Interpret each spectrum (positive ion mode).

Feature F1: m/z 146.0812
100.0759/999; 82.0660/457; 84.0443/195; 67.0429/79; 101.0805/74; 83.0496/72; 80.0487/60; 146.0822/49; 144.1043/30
Likely formula C6H11NO3 ([M+H]+, ion C6H12NO3+). Eluted at 0.3 min.
Peaks: m/z 80.0487 C5H6N+ (loss of CH6O3); m/z 82.0660 C5H8N+ (loss of CH2O2 + H2O); m/z 83.0496 C5H7O+ (loss of CH5NO2); m/z 84.0443 C4H6NO+ (loss of C2H6O2); m/z 100.0759 C5H10NO+ (loss of CH2O2); m/z 146.0822 C6H12NO3+ precursor
Ranked candidates for C6H11NO3 [M+H]+: CN1CC(O)CC1C(=O)O, p=30%; O=C(O)C1CCC(O)CN1, p=9%; not listed, p=61%

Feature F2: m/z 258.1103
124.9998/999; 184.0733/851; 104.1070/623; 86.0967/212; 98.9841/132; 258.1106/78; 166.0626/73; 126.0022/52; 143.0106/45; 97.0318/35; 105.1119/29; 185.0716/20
Neutral formula C8H20NO6P ([M+H]+); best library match Glycero-3-phosphocholine, SMILES C[N+](C)(C)CCOP(=O)([O-])OCC(O)CO. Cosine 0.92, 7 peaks. Eluted at 0.3 min.
Peaks: m/z 86.0967 C5H12N+; m/z 98.9841 H4O4P+; m/z 104.1070 C5H14NO+ choline; m/z 124.9998 C2H6O4P+; m/z 166.0626 C5H13NO3P+ from *P(=O)([O-])OCC[N+](C)(C)C; m/z 184.0733 C5H15NO4P+ phosphocholine head group; m/z 258.1106 C8H21NO6P+ precursor

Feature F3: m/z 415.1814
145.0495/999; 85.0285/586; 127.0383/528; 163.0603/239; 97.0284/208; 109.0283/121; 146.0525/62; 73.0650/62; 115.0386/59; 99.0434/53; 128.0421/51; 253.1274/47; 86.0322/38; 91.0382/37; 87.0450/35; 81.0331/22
Likely formula C16H30O12 ([M+H]+, ion C16H31O12+). Eluted at 0.4 min.
Peaks: m/z 73.0650 C4H9O+; m/z 85.0285 C4H5O2+; m/z 97.0284 C5H5O2+; m/z 99.0434 C5H7O2+; m/z 109.0283 C6H5O2+; m/z 115.0386 C5H7O3+; m/z 127.0383 C6H7O3+; m/z 145.0495 C6H9O4+; m/z 163.0603 C6H11O5+; m/z 253.1274 C10H21O7+

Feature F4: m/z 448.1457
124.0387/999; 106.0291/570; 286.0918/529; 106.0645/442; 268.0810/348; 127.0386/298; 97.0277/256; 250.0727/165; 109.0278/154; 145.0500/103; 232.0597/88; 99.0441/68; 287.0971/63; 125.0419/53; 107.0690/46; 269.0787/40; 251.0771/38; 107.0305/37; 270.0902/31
Likely formula C18H25NO12 ([M+H]+, ion C18H26NO12+). Eluted at 0.5 min.
Peaks: m/z 97.0277 C5H5O2+; m/z 99.0441 C5H7O2+; m/z 106.0291 C6H4NO+; m/z 106.0645 C7H8N+; m/z 109.0278 C6H5O2+; m/z 124.0387 C6H6NO2+; m/z 127.0386 C6H7O3+; m/z 145.0500 C6H9O4+; m/z 232.0597 C12H10NO4+; m/z 268.0810 C12H14NO6+; m/z 286.0918 C12H16NO7+
Ranked candidates for C18H25NO12 [M+H]+: O=C(OCC1OC(OC2(CO)OC(CO)C(O)C2O)C(O)C(O)C1O)c1cccnc1 (in silico), p=16%; O=C(OCC1OC(OC2OC(CO)C(O)C(O)C2O)C(O)C(O)C1O)c1cccnc1 (in silico), p=5%; not listed, p=79%

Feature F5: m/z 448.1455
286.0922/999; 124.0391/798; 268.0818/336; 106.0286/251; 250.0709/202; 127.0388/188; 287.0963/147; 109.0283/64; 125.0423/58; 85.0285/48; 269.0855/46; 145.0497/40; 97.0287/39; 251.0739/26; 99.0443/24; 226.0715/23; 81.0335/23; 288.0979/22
The ion is C18H26NO12+. Eluted at 0.5 min.
Peaks: m/z 85.0285 C4H5O2+; m/z 106.0286 C6H4NO+; m/z 109.0283 C6H5O2+; m/z 124.0391 C6H6NO2+; m/z 127.0388 C6H7O3+; m/z 250.0709 C12H12NO5+; m/z 268.0818 C12H14NO6+; m/z 286.0922 C12H16NO7+

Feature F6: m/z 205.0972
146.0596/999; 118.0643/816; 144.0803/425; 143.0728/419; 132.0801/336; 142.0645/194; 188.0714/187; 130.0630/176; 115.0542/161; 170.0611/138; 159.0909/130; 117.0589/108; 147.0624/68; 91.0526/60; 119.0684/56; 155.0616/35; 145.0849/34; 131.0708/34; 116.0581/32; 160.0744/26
C11H12N2O2, seen as [M+H]+. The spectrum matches Tryptophan, NC(Cc1c[nH]c2ccccc12)C(=O)O (MSI level 2). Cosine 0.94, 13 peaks. Eluted at 0.9 min.
Peaks: m/z 115.0542 C9H7+ (loss of C2H6N2O2); m/z 118.0643 C8H8N+ from *c1c[nH]c2ccccc12; m/z 132.0801 C9H10N+ from *Cc1c[nH]c2ccccc12; m/z 142.0645 C10H8N+ (loss of CH5NO2); m/z 143.0728 C10H9N+•; m/z 144.0803 C10H10N+ (loss of CH3NO2); m/z 146.0596 C9H8NO+ (loss of C2H5NO); m/z 159.0909 C10H11N2+ tryptophan immonium; m/z 188.0714 C11H10NO2+ (loss of NH3)

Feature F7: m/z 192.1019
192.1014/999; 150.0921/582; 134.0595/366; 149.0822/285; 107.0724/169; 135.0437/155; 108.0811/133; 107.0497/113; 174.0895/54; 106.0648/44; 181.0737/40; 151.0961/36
The ion is C11H14NO2+. Eluted at 2.7 min.
Peaks: m/z 106.0648 C7H8N+ (loss of C4H6O2); m/z 107.0497 C7H7O+ (loss of C4H7NO); m/z 107.0724 C7H9N+•; m/z 108.0811 C7H10N+ (loss of C4H4O2); m/z 134.0595 C8H8NO+ (loss of C3H6O); m/z 135.0437 C8H7O2+ (loss of C3H7N); m/z 150.0921 C9H12NO+ (loss of C2H2O); m/z 192.1014 C11H14NO2+ precursor

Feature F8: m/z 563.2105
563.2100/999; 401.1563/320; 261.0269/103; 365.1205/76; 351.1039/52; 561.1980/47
The ion is C26H36NaO12+. Eluted at 3.4 min.
Peaks: m/z 351.1039 C15H20NaO8+; m/z 365.1205 C16H22NaO8+; m/z 401.1563 C20H26NaO7+; m/z 563.2100 C26H36NaO12+ precursor

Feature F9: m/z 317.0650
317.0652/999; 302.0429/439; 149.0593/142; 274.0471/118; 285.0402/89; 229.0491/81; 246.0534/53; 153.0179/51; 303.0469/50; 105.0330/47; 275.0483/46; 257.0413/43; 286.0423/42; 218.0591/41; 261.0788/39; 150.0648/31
Level 3: C16H12O7 | [M+H]+ | Isorhamnetin or isomer | c1(O)c(-c2ccc(O)c(OC)c2)oc2cc(O)cc(O)c2c1=O Alternative with the same formula: Tamarixetin (COc1ccc(-c2oc3cc(O)cc(O)c3c(=O)c2O)cc1O). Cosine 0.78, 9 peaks. Eluted at 5.0 min.
Peaks: m/z 153.0179 C7H5O4+; m/z 229.0491 C13H9O4+ (loss of C3H4O3); m/z 274.0471 C14H10O6+•; m/z 285.0402 C15H9O6+ (loss of CH4O); m/z 302.0429 C15H10O7+•; m/z 317.0652 C16H13O7+ precursor

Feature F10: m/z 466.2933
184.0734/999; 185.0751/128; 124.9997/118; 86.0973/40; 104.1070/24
Level 3: LPC 14:1 | C22H44NO7P | [M+H]+. Double-bond position and branching are not determined. Eluted at 6.0 min.
Peaks: m/z 86.0973 C5H12N+; m/z 124.9997 C2H6O4P+; m/z 184.0734 C5H15NO4P+

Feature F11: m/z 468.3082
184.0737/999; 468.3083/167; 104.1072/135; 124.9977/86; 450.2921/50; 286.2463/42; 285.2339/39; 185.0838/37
Level 3: LPC 14:0 | C22H46NO7P | [M+H]+. Eluted at 6.4 min.
Peaks: m/z 104.1072 C5H14NO+; m/z 184.0737 C5H15NO4P+; m/z 468.3083 C22H47NO7P+ precursor

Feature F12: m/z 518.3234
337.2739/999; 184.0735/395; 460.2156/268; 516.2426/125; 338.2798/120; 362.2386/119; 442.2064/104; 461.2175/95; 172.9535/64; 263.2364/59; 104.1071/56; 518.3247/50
[M+H]+ of LPC 18:3, C26H48NO7P (rule-based lipid annotation). Double-bond position and branching are not determined. Eluted at 6.6 min.
Peaks: m/z 104.1071 C5H14NO+; m/z 184.0735 C5H15NO4P+; m/z 263.2364 C18H31O+; m/z 337.2739 C21H37O3+; m/z 518.3247 C26H49NO7P+ precursor

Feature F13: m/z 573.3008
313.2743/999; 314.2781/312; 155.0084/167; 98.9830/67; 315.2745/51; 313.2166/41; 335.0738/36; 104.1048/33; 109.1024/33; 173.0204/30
Unknown. Eluted at 6.9 min.

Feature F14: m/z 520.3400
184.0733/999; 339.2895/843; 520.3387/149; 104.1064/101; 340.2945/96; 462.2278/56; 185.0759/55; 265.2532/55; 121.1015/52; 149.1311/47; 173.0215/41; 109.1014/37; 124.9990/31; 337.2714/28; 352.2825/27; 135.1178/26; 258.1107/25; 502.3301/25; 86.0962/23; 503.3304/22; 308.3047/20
Lipid: LPC 18:2 (C26H50NO7P, [M+H]+). Eluted at 6.9 min.
Peaks: m/z 104.1064 C5H14NO+; m/z 121.1015 C9H13+; m/z 173.0215 C3H10O6P+; m/z 184.0733 C5H15NO4P+; m/z 265.2532 C18H33O+; m/z 339.2895 C21H39O3+; m/z 520.3387 C26H51NO7P+ precursor

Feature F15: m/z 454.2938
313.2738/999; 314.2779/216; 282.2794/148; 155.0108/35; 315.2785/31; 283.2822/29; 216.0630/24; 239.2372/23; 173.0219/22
Level 3: LPE 16:0 | C21H44NO7P | [M+H]+. The spectrum gives chain length, not branching or attachment site. Eluted at 7.0 min.
Peaks: m/z 282.2794 C18H36NO+; m/z 313.2738 C19H37O3+

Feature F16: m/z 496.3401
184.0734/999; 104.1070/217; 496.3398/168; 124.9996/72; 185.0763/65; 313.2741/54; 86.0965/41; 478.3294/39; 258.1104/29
Level 3: LPC 16:0 | C24H50NO7P | [M+H]+. Eluted at 7.0 min.
Peaks: m/z 86.0965 C5H12N+; m/z 104.1070 C5H14NO+; m/z 124.9996 C2H6O4P+; m/z 184.0734 C5H15NO4P+; m/z 313.2741 C19H37O3+; m/z 496.3398 C24H51NO7P+ precursor

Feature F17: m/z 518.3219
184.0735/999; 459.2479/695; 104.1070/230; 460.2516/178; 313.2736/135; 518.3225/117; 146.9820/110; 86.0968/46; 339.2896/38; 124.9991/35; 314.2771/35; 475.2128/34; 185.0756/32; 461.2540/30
The ion is C24H50NNaO7P+. Eluted at 7.0 min.
Peaks: m/z 86.0968 C5H12N+; m/z 104.1070 C5H14NO+; m/z 146.9820 C2H5NaO4P+; m/z 313.2736 C19H37O3+; m/z 459.2479 C21H41NaO7P+ (loss of C3H9N); m/z 518.3225 C24H50NNaO7P+ precursor

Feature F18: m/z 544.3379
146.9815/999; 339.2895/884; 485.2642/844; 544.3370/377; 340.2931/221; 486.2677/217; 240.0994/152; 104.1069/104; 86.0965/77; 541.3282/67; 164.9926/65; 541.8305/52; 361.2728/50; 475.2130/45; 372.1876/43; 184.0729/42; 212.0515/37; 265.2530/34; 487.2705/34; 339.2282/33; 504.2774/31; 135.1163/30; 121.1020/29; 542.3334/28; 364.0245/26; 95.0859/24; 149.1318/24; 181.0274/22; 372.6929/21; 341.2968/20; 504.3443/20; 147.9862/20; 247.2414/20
Likely formula C26H52NO7P ([M+Na]+, ion C26H52NNaO7P+). Likely class: Glycerophospholipids. Eluted at 7.1 min.
Peaks: m/z 86.0965 C5H12N+; m/z 104.1069 C5H14NO+; m/z 146.9815 C2H5NaO4P+; m/z 164.9926 C2H7NaO5P+; m/z 339.2895 C21H39O3+; m/z 361.2728 C23H37O3+; m/z 485.2642 C23H43NaO7P+ (loss of C3H9N)

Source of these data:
Source given for the study: food metagenome
Instrument: maXis
Preparation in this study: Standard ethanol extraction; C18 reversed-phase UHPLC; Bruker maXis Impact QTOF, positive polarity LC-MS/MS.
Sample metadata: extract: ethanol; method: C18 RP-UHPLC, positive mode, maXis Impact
Title: GFOP - Food - Plate11 grain nut
Tags: Global FoodOmics, GFOP, food, grain, nut, metabolome
Repository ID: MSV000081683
